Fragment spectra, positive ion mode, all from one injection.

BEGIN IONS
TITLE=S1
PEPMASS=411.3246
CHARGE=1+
109.106 4
133.103 3
145.104 3
147.081 5 C10H11O+
149.135 2
157.097 2
173.098 95 C12H13O+
174.101 10
175.114 24 C12H15O+
176.117 5
187.115 5
191.108 100 C12H15O2+
192.110 13
201.133 4
213.128 6 C15H17O+
214.129 3
215.141 6
221.136 2
227.140 3
241.161 6 C17H21O+
393.315 10 C28H41O+
411.327 6 C28H43O2+ (precursor)
END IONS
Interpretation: Ion formula C28H43O2+; adduct and structure open. Likely class: Steroids and steroid derivatives. Retention time: 7.8 min.

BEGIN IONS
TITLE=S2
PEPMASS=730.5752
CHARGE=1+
95.092 4
111.123 3
173.022 3
175.150 3
184.075 100 C5H15NO4P+
185.080 4
189.167 2
253.287 2
263.237 3
306.281 11 C20H36NO+
307.296 6
309.309 4
337.270 33
338.274 6
339.288 5
392.296 4
587.539 6
588.544 4
589.479 2
589.554 42
590.556 23 C38H72NO3+
591.550 5 C35H76O4P+
END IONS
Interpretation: Ion formula C41H81NO7P+; adduct and structure open. Likely class: Glycerophospholipids. Retention time: 12.2 min.

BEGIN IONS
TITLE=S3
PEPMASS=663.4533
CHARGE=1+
327.078 2 C18H16O4P+
363.168 2
383.141 11 C22H24O4P+
384.146 1
439.203 34 C26H32O4P+
440.206 11
441.209 1
495.265 100 C30H40O4P+
496.270 31
497.273 7
551.329 57 C34H48O4P+
552.331 19
553.339 4
607.392 21 C38H56O4P+
608.394 10
609.403 2
663.459 5 C42H64O4P+ (precursor)
END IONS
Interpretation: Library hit: Tris(2,4-di-tert-butylphenyl)phosphate; C42H63O4P; [M+H]+; CC(C)(C)c1ccc(OP(=O)(Oc2ccc(C(C)(C)C)cc2C(C)(C)C)Oc2ccc(C(C)(C)C)cc2C(C)(C)C)c(C(C)(C)C)c1. Belongs to Organic acids and derivatives / Organic phosphoric acids and derivatives. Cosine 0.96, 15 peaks. Retention time: 10.2 min.

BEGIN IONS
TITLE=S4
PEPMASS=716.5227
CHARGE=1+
95.091 8
109.106 11
121.105 5
123.122 5
135.119 5 C10H15+
137.138 4
184.075 49 C5H15NO4P+
237.223 3
239.237 11 C16H31O+
263.234 9
265.256 6
292.154 4
306.283 9 C20H36NO+
308.295 4
313.273 5 C19H37O3+
337.271 9
545.344 3
575.438 4
575.501 100
576.505 52
577.513 15
578.515 6
END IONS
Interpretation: Ion formula C39H75NO8P+; adduct and structure open. Likely class: Glycerophospholipids. Retention time: 8.0 min.

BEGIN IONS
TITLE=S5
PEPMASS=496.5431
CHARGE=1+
97.105 2
109.105 3
116.109 3
184.204 2
216.235 2
232.136 2
239.236 3
240.267 3
242.286 4 C16H36N+
282.306 3
283.317 3
284.331 8 C19H42N+
296.293 2
296.331 4
298.275 4
298.318 3
300.327 100 C19H42NO+
301.297 2
301.333 14
476.511 5
493.553 2
494.566 73
END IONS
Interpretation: Ion formula C33H70NO+; adduct and structure open. Retention time: 11.9 min.

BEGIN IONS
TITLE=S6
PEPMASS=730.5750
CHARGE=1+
109.106 2
149.132 1
184.075 100
185.075 5
253.287 2
263.238 2
294.313 1
306.283 4 C20H36NO+
337.272 4
338.270 1
504.345 1
587.533 1
588.546 1
589.552 19
590.556 12 C38H72NO3+
591.567 2
END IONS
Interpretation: Ion formula C41H81NO7P+; adduct and structure open. Likely class: Glycerophospholipids. Retention time: 12.3 min.

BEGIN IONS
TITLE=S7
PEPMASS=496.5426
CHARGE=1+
170.186 3
174.194 5
214.248 4
268.304 4
282.316 31 C19H40N+
283.305 4
284.332 11 C19H42N+
285.345 4
300.326 100 C19H42NO+
301.330 31
302.331 4
311.349 4
326.384 4
338.380 6 C23H48N+
339.378 4
381.787 5
382.152 4
417.170 4
494.505 7
494.564 97
496.542 14 C33H70NO+ (precursor)
END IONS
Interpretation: Ion formula C33H70NO+; adduct and structure open. Retention time: 11.3 min.

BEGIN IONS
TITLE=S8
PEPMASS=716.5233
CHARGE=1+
95.091 7
97.071 3
109.106 4
123.121 5
133.106 4
135.120 4
163.149 4
184.075 38
185.078 4
239.240 8 C16H31O+
263.236 7
265.254 5 C18H33O+
293.167 5
306.278 11
308.301 3
313.274 4
337.271 5
575.501 100
576.506 39
577.517 26
578.520 5
713.511 3
END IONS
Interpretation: Ion formula C39H75NO8P+; adduct and structure open. Likely class: Glycerophospholipids. Retention time: 8.0 min.

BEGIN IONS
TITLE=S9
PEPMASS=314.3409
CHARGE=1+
100.119 2
114.132 2
128.151 3
156.179 2
170.190 3
171.198 2
184.212 2
198.222 6 C13H28N+
212.242 2
213.247 2
226.253 8 C15H32N+
227.261 4
240.269 3
244.264 10 C15H34NO+
254.282 2
258.280 2
268.298 8
269.304 2
282.315 100 C19H40N+
283.319 18
284.329 3
314.343 11 C20H44NO+ (precursor)
END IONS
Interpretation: Ion C20H44NO+, likely [M+H]+ of C20H43NO; structure open. Retention time: 9.8 min.

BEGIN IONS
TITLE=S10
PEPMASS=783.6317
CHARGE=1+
184.074 10 C5H15NO4P+
311.293 2
312.297 3
313.299 1
781.536 1
783.631 100
END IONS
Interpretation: Level 3: SM 40:3;O2 | C45H87N2O6P | [M+H]+. Retention time: 10.8 min.

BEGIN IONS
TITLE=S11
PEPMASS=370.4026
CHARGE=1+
114.132 2
142.163 3
156.179 2
170.192 2
184.208 3
198.216 1
212.237 2
226.255 5 C15H32N+
240.268 3
244.266 2
254.284 3
268.296 8
282.257 1
282.315 100 C19H40N+
283.317 23
284.328 8
285.332 1
300.326 60 C19H42NO+
301.330 14
326.374 3
368.422 15
370.404 13 C24H52NO+ (precursor)
END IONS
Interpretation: Ion formula C24H52NO+; adduct and structure open. Likely class: Organonitrogen compounds. Retention time: 11.4 min.

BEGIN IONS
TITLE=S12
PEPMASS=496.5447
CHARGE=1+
142.129 5
203.150 4
240.277 7
268.296 7
282.316 38 C19H40N+
283.319 11
284.334 19 C19H42N+
285.342 11
288.076 4
300.093 4
300.327 100 C19H42NO+
301.323 20
316.127 4
338.375 9
356.388 6
384.420 5 C25H54NO+
479.298 4
493.454 4
493.550 10
494.223 4
494.568 98
496.545 25 C33H70NO+ (precursor)
END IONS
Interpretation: Ion formula C33H70NO+; adduct and structure open. Retention time: 11.3 min.

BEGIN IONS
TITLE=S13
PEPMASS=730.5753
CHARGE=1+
121.105 4
125.001 4
147.123 2
155.178 3
163.148 2
169.195 2
184.075 100 C5H15NO4P+
185.080 2
253.294 4
263.239 7 C18H31O+
294.319 4 C20H40N+
306.279 14 C20H36NO+
307.291 3
337.272 34
338.284 4
339.284 3
340.292 2
587.544 7 C39H71O3+
588.538 3
589.556 48 C39H73O3+
590.562 17 C35H77NO3P+
591.539 7 C38H71O4+
END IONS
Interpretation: Ion formula C41H81NO7P+; adduct and structure open. Likely class: Glycerophospholipids. Retention time: 12.1 min.

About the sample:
Source: Trachymyrmex septentrionalis
Mass spectrometer: impact
Study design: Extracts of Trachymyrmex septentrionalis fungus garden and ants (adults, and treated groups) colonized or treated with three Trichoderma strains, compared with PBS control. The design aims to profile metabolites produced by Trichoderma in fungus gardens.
Extract: dichloromethane-methanol 2:1
Treatment: Trichoderma sp. JKS1884
Data set: Trachymyrmex septentrionalis fungus garden colonized with Trichoderma sp JKS1879 JKS1921 and JKS1884
Tags: Fungus garden, Trichoderma
Accession: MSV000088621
